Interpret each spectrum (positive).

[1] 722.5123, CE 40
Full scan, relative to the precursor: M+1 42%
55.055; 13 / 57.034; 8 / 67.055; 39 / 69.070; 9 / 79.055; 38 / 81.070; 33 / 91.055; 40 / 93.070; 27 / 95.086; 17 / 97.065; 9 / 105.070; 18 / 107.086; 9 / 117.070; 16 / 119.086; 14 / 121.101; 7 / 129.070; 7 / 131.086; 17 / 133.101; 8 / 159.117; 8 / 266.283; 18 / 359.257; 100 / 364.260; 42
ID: Assigned ions: 364.260 C18H39NO4P+, 359.257 C23H35O3+, 91.055 C7H7+, 79.055 C6H7+. Level 3: C41H72NO7P | [M+H]+ | PE O-36:6 or isomer. Only the total of carbons and double bonds is known. Class: ether phosphatidylethanolamine. RT 411 s.

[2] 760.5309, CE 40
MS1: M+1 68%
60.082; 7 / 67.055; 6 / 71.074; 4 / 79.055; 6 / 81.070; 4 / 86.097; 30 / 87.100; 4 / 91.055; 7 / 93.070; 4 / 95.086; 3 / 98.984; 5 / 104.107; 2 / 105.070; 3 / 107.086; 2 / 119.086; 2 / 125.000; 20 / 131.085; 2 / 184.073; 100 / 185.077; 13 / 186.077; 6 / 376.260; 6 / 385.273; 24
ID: Main product ions: 184.073 C5H15NO4P+, 125.000 C2H6O4P+, 86.097 C5H12N+, 60.082 C3H10N+. [M+H]+ of PC O-36:8, C44H74NO7P (rule-based lipid annotation). RT 411 s.

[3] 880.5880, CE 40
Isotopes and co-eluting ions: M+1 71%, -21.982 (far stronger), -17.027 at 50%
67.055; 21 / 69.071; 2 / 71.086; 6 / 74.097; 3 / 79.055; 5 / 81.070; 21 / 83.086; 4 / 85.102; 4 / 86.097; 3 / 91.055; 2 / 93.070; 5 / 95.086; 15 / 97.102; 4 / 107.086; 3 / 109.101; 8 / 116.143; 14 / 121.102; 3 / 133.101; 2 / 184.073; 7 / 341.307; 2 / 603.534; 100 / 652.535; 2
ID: Assigned ions: 603.534 C39H71O4+, 95.086 C7H11+, 81.070 C6H9+, 67.055 C5H7+. Ion C45H87NO13P+, likely [M+NH4]+ of C45H83O13P; structure open. Likely class: Glycerophospholipids. RT 415 s.

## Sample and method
Organism or sample type: Mus musculus
Mass spectrometer: Thermo Q Exactive Plus Orbitrap
Time: 3 days post-surgery
Treatment: sham surgery (control)
Genotype: Fgf21 floxed control (wild type)
Method: positive ion mode, reversed phase C18
Material: heart
Sample metadata: sample source: Heart
Project: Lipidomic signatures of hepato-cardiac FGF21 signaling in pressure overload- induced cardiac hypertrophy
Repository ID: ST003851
